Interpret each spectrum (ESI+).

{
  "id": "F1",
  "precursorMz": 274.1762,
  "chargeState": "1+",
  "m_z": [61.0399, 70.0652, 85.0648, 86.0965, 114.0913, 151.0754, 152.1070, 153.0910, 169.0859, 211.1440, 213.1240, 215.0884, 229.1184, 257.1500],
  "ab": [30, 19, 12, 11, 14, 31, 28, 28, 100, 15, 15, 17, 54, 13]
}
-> C12H24N3O4+ fits the precursor and fragments; [M+H]+ of C12H23N3O4. Structure not assigned. RT 0.5 min.
Annotated peaks: 70.0652 C4H8N+ | 85.0648 C5H9O+ (loss of C7H15N3O3) | 86.0965 C5H12N+ (loss of C7H12N2O4) | 114.0913 C6H12NO+ (loss of C6H12N2O3) | 151.0754 C9H11O2+ (loss of C3H13N3O2) | 152.1070 C9H14NO+ (loss of C3H10N2O3) | 153.0910 C9H13O2+ (loss of C3H11N3O2) | 169.0859 C9H13O3+ (loss of C3H11N3O) | 211.1440 C11H19N2O2+ (loss of CH5NO2) | 213.1240 C10H17N2O3+ (loss of C2H7NO) | 229.1184 C10H17N2O4+ (loss of C2H7N) | 257.1500 C12H21N2O4+ (loss of NH3)

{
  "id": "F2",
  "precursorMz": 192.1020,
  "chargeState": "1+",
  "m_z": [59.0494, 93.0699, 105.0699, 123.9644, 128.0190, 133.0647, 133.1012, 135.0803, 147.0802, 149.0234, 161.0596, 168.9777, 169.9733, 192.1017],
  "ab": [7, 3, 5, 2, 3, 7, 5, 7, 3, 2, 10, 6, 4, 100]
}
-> Ion formula C11H14NO2+; adduct and structure open. Estimated probability 1.00. RT 2.1 min.
Annotated peaks: 59.0494 C3H7O+ (loss of C8H7NO) | 93.0699 C7H9+ (loss of C4H5NO2) | 105.0699 C8H9+ (loss of C3H5NO2) | 133.0647 C9H9O+ (loss of C2H5NO) | 133.1012 C10H13+ (loss of CHNO2) | 135.0803 C9H11O+ (loss of C2H3NO) | 147.0802 C10H11O+ (loss of CH3NO) | 161.0596 C10H9O2+ (loss of CH5N) | 192.1017 C11H14NO2+ (precursor)

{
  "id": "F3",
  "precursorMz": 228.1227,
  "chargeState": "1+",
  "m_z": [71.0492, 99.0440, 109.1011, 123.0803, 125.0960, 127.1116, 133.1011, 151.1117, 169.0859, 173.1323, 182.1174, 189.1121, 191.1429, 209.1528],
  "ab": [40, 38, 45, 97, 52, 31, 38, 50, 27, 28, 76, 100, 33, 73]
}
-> Ion formula C11H18NO4+; adduct and structure open. Estimated probability 0.99. RT 2.9 min.
Annotated peaks: 71.0492 C4H7O+ (loss of C7H11NO3) | 99.0440 C5H7O2+ (loss of C6H11NO2) | 109.1011 C8H13+ (loss of C3H5NO4) | 123.0803 C8H11O+ (loss of C3H7NO3) | 125.0960 C8H13O+ (loss of C3H5NO3) | 127.1116 C8H15O+ (loss of C3H3NO3) | 133.1011 C10H13+ (loss of CH5NO4) | 151.1117 C10H15O+ (loss of CH3NO3) | 169.0859 C9H13O3+ (loss of C2H5NO) | 182.1174 C10H16NO2+ (loss of CH2O2) | 189.1121 C9H17O4+ (loss of C2HN)

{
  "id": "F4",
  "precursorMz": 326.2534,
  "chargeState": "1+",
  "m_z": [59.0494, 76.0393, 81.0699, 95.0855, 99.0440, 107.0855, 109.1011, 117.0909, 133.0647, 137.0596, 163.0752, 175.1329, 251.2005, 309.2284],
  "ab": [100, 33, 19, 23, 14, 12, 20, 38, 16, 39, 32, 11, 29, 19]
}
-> Ion formula C15H36NO6+; adduct and structure open. Estimated probability 0.99. RT 3.7 min.
Annotated peaks: 59.0494 C3H7O+ | 81.0699 C6H9+ | 95.0855 C7H11+ | 99.0440 C5H7O2+ | 107.0855 C8H11+ | 109.1011 C8H13+ | 117.0909 C6H13O2+ | 133.0647 C9H9O+ (loss of C6H27NO5) | 137.0596 C8H9O2+ (loss of C7H27NO4) | 175.1329 C9H19O3+ (loss of C6H17NO3)

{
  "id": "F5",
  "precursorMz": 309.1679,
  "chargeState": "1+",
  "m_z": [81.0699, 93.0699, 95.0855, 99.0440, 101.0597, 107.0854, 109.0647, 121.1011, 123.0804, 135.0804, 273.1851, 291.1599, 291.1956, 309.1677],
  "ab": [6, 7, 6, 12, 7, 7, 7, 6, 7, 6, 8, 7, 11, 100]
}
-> Ion formula C17H25O5+; adduct and structure open. Possibly formed in the source. Estimated probability 0.96. RT 4.0 min.
Annotated peaks: 81.0699 C6H9+ | 93.0699 C7H9+ | 95.0855 C7H11+ | 99.0440 C5H7O2+ | 101.0597 C5H9O2+ | 107.0854 C8H11+ | 109.0647 C7H9O+ | 121.1011 C9H13+ (loss of C8H12O5) | 123.0804 C8H11O+ (loss of C9H14O4) | 135.0804 C9H11O+ (loss of C8H14O4) | 291.1599 C17H23O4+ (loss of H2O) | 309.1677 C17H25O5+ (precursor)

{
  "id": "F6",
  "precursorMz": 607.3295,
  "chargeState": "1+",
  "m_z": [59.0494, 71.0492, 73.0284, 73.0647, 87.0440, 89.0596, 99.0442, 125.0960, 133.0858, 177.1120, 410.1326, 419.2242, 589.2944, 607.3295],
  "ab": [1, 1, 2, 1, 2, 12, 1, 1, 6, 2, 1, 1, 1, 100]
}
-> Ion C27H52NaO13+, likely [M+Na]+ of C27H52O13; structure open. Another ion of the same compound would help confirm this. Estimated probability 0.91. RT 4.3 min.
Annotated peaks: 59.0494 C3H7O+ | 71.0492 C4H7O+ | 73.0284 C3H5O2+ | 73.0647 C4H9O+ | 87.0440 C4H7O2+ | 89.0596 C4H9O2+ | 99.0442 C5H7O2+ | 125.0960 C8H13O+ | 133.0858 C6H13O3+ | 177.1120 C8H17O4+ | 419.2242 C18H36NaO9+ (loss of C9H16O4) | 607.3295 C27H52NaO13+ (precursor)

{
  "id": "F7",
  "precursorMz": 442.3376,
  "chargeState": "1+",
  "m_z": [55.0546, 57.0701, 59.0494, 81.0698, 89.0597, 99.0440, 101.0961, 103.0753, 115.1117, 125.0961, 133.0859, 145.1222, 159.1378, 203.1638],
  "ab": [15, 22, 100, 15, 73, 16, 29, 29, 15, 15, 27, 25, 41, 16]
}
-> Ion C21H48NO8+, likely [M+NH4]+ of C21H44O8; structure open. Estimated probability 0.91. RT 5.0 min.
Possible structures for C21H44O8 [M+NH4]+ (probability): CCCCOCCOCCOCCOCCOCCOCCOCCOCCC (in silico) 0.07 | CCCCOCCOCCOCCOCCOCCOCCOCCOC(C)C 0.05 | other 0.88
Annotated peaks: 55.0546 C4H7+ | 57.0701 C4H9+ | 59.0494 C3H7O+ | 81.0698 C6H9+ | 89.0597 C4H9O2+ | 99.0440 C5H7O2+ | 101.0961 C6H13O+ | 103.0753 C5H11O2+ | 115.1117 C7H15O+ | 125.0961 C8H13O+ | 133.0859 C6H13O3+ | 145.1222 C8H17O2+ | 159.1378 C9H19O2+ | 203.1638 C11H23O3+

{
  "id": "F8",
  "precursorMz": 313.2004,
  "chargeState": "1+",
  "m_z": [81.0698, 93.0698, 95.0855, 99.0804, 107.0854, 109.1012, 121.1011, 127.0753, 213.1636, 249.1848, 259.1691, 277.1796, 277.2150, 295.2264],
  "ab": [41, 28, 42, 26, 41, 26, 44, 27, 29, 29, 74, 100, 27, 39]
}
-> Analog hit: FA 18:2;O3 | [M+H-H2O]+ | delta +1.9793 | +O -CH2. (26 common, 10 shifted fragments) Ion formula C17H29O5+. The scaffold is a hypothesis. RT 5.0 min.
Annotated peaks: 81.0698 C6H9+ | 93.0698 C7H9+ | 95.0855 C7H11+ | 99.0804 C6H11O+ | 107.0854 C8H11+ | 109.1012 C8H13+ | 121.1011 C9H13+ (loss of C8H16O5) | 127.0753 C7H11O2+ (loss of C10H18O3) | 259.1691 C17H23O2+ (loss of 3 H2O) | 277.1796 C17H25O3+ (loss of 2 H2O)

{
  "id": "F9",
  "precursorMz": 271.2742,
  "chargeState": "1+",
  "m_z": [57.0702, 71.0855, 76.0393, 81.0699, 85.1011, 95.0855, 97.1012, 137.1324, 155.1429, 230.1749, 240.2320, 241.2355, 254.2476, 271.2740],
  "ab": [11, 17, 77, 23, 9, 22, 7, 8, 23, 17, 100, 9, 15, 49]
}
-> Ion C16H35N2O+, likely [M+H]+ of C16H34N2O; structure open. Estimated probability 0.96. RT 5.2 min.
Annotated peaks: 57.0702 C4H9+ | 71.0855 C5H11+ | 81.0699 C6H9+ (loss of C10H26N2O) | 85.1011 C6H13+ (loss of C10H22N2O) | 95.0855 C7H11+ (loss of C9H24N2O) | 97.1012 C7H13+ (loss of C9H22N2O) | 137.1324 C10H17+ (loss of C6H18N2O) | 155.1429 C10H19O+ (loss of C6H16N2) | 240.2320 C15H30NO+ (loss of CH5N) | 254.2476 C16H32NO+ (loss of NH3) | 271.2740 C16H35N2O+ (precursor)

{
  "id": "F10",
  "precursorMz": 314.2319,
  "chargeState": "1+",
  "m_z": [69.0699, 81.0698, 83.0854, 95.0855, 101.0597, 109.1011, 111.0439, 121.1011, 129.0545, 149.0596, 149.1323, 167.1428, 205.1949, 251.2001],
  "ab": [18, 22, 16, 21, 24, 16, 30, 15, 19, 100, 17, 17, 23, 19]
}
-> Ion formula probably C17H32NO4+. Estimated probability 0.79. RT 5.4 min.
Annotated peaks: 69.0699 C5H9+ | 81.0698 C6H9+ | 83.0854 C6H11+ | 95.0855 C7H11+ | 101.0597 C5H9O2+ | 109.1011 C8H13+ | 111.0439 C6H7O2+ | 121.1011 C9H13+ (loss of C8H19NO4) | 129.0545 C6H9O3+ (loss of C11H23NO) | 149.0596 C9H9O2+ (loss of C8H23NO2) | 149.1323 C11H17+ (loss of C6H15NO4) | 167.1428 C11H19O+ (loss of C6H13NO3) | 205.1949 C15H25+ (loss of C2H7NO4) | 251.2001 C16H27O2+ (loss of CH5NO2)

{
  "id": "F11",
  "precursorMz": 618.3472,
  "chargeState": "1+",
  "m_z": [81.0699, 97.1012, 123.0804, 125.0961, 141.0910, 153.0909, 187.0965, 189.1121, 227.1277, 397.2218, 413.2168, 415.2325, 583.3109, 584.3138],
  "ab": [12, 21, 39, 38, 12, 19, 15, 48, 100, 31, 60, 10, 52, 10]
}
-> Ion formula C30H52NO12+; adduct and structure open. Another ion of the same compound would help confirm this. Estimated probability 0.91. RT 5.6 min.
Annotated peaks: 81.0699 C6H9+ | 97.1012 C7H13+ | 123.0804 C8H11O+ | 125.0961 C8H13O+ | 141.0910 C8H13O2+ | 153.0909 C9H13O2+ | 187.0965 C9H15O4+ | 189.1121 C9H17O4+ | 227.1277 C12H19O4+ | 397.2218 C21H33O7+ | 413.2168 C21H33O8+ | 415.2325 C21H35O8+ | 583.3109 C30H47O11+ (loss of H2O + NH3)

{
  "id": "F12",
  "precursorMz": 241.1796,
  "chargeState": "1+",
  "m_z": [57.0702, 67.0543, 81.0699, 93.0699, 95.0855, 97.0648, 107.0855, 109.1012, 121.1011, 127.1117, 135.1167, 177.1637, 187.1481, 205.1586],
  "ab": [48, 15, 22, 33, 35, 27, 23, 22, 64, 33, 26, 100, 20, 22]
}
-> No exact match. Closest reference: Dodecanedioic acid, O=C(O)CCCCCCCCCCC(=O)O ([M+H-H2O]+ 213.1485), shifted by +28.0313 (+C2H4). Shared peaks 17, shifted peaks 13. That gives C14H25O3+. Treat the relationship as a lead only. RT 5.8 min.
Annotated peaks: 57.0702 C4H9+ (loss of C10H16O3) | 67.0543 C5H7+ (loss of C9H18O3) | 81.0699 C6H9+ (loss of C8H16O3) | 93.0699 C7H9+ (loss of C7H16O3) | 95.0855 C7H11+ (loss of C7H14O3) | 97.0648 C6H9O+ (loss of C8H16O2) | 107.0855 C8H11+ (loss of C6H14O3) | 109.1012 C8H13+ (loss of C6H12O3) | 121.1011 C9H13+ (loss of C5H12O3) | 127.1117 C8H15O+ (loss of C6H10O2) | 135.1167 C10H15+ (loss of C4H10O3) | 177.1637 C13H21+ (loss of CH2O2 + H2O) | 187.1481 C14H19+ (loss of 3 H2O)

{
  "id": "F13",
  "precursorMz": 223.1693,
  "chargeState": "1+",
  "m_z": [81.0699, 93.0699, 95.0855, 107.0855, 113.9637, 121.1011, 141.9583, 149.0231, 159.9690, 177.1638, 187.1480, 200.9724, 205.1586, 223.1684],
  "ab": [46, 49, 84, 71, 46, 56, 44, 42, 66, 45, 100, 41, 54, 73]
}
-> Ion formula C14H23O2+; adduct and structure open. Estimated probability 1.00. RT 5.9 min.
Annotated peaks: 81.0699 C6H9+ (loss of C8H14O2) | 93.0699 C7H9+ (loss of C7H14O2) | 95.0855 C7H11+ (loss of C7H12O2) | 107.0855 C8H11+ (loss of C6H12O2) | 121.1011 C9H13+ (loss of C5H10O2) | 177.1638 C13H21+ (loss of CH2O2) | 187.1480 C14H19+ (loss of 2 H2O) | 205.1586 C14H21O+ (loss of H2O) | 223.1684 C14H23O2+ (precursor)

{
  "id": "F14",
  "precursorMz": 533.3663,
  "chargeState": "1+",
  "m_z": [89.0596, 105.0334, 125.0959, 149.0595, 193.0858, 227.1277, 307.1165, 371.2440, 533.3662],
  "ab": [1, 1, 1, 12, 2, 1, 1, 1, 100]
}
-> Ion C26H54NaO9+, likely [M+Na]+ of C26H54O9; structure open. Another ion of the same compound would help confirm this. Estimated probability 0.92. RT 6.4 min.
Annotated peaks: 89.0596 C4H9O2+ | 105.0334 C7H5O+ | 125.0959 C8H13O+ | 149.0595 C9H9O2+ | 193.0858 C11H13O3+ | 227.1277 C12H19O4+ | 533.3662 C26H54NaO9+ (precursor)

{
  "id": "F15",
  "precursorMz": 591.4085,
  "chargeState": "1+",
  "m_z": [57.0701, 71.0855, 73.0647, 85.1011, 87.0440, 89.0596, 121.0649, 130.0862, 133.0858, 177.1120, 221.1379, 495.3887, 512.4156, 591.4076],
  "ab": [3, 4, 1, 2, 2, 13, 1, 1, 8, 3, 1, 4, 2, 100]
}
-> Ion C29H60NaO10+, likely [M+Na]+ of C29H60O10; structure open. Another ion of the same compound would help confirm this. Estimated probability 0.91. RT 6.8 min.
Annotated peaks: 57.0701 C4H9+ | 71.0855 C5H11+ | 73.0647 C4H9O+ | 85.1011 C6H13+ | 87.0440 C4H7O2+ | 89.0596 C4H9O2+ | 121.0649 C8H9O+ | 133.0858 C6H13O3+ | 177.1120 C8H17O4+ | 221.1379 C10H21O5+ | 495.3887 C26H55O8+ (loss of C3H5NaO2) | 591.4076 C29H60NaO10+ (precursor)

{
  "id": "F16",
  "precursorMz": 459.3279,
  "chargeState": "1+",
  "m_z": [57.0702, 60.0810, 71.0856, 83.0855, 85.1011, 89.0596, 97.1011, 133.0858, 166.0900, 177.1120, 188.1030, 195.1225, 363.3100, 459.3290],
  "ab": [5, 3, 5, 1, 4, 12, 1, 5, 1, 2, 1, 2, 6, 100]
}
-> Ion C23H48NaO7+, likely [M+Na]+ of C23H48O7; structure open. Another ion of the same compound would help confirm this. Estimated probability 0.91. RT 6.8 min.
Annotated peaks: 57.0702 C4H9+ | 71.0856 C5H11+ | 83.0855 C6H11+ | 85.1011 C6H13+ | 89.0596 C4H9O2+ | 97.1011 C7H13+ | 133.0858 C6H13O3+ | 177.1120 C8H17O4+ | 195.1225 C8H19O5+ | 363.3100 C20H43O5+ (loss of C3H5NaO2) | 459.3290 C23H48NaO7+ (precursor)

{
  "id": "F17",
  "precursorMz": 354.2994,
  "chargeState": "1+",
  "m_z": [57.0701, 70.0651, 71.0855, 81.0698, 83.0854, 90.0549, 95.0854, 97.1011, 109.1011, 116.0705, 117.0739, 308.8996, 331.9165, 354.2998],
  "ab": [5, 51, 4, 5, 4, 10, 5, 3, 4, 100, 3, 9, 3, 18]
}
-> Ion formula C21H40NO3+; adduct and structure open. Estimated probability 1.00. RT 8.0 min.
Annotated peaks: 57.0701 C4H9+ | 70.0651 C4H8N+ | 71.0855 C5H11+ | 81.0698 C6H9+ | 83.0854 C6H11+ | 90.0549 C3H8NO2+ | 95.0854 C7H11+ | 116.0705 C5H10NO2+ | 354.2998 C21H40NO3+ (precursor)

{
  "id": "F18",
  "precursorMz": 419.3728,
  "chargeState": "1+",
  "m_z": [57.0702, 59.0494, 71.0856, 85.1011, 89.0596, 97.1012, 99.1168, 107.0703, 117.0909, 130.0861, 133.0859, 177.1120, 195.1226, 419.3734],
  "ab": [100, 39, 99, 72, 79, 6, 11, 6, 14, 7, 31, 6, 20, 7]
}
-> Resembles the [M+H]+ spectrum of 3,6,9,12-Tetraoxatetracosan-1-ol (CCCCCCCCCCCCOCCOCCOCCOCCO, m/z 363.3105); the precursor differs by +C4H8. (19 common, 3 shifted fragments) Likely C24H50O5, observed as [M+H]+. Suggests C4H8 more (longer chain). The formula is firmer than the structure. RT 8.8 min.
Annotated peaks: 57.0702 C4H9+ | 71.0856 C5H11+ | 85.1011 C6H13+ | 97.1012 C7H13+ | 99.1168 C7H15+ | 107.0703 C4H11O3+ | 117.0909 C6H13O2+ | 195.1226 C8H19O5+ | 419.3734 C24H51O5+ (precursor)

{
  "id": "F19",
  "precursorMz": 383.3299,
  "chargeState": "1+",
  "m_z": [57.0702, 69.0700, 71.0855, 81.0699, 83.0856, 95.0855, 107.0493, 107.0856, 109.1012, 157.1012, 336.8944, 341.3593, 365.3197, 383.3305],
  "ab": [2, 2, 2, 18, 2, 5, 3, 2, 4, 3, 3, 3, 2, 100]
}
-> Ion C27H43O+, likely [M+H]+ of C27H42O; structure open. Estimated probability 0.82. RT 9.2 min.
Possible structures for C27H42O [M+H]+ (probability): 3,5-cholestadien-7-one, CC(C)CCCC(C)C1CCC2C3C(=O)C=C4C=CCCC4(C)C3CCC12C 0.07 | CC(C)CCCC(C)C1CCC2C3=CC=C4CC(=O)CCC4(C)C3CCC21C 0.06 | other 0.87
Annotated peaks: 57.0702 C4H9+ | 69.0700 C5H9+ | 71.0855 C5H11+ | 81.0699 C6H9+ | 83.0856 C6H11+ | 95.0855 C7H11+ | 107.0493 C7H7O+ | 107.0856 C8H11+ | 109.1012 C8H13+ | 157.1012 C12H13+ | 365.3197 C27H41+ (loss of H2O) | 383.3305 C27H43O+ (precursor)

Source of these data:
Instrument: Q Exactive
Preparation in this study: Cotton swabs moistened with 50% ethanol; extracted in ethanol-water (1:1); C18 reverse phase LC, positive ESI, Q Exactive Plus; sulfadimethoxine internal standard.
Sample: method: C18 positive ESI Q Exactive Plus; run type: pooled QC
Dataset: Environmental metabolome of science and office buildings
Keywords: built environment
Repository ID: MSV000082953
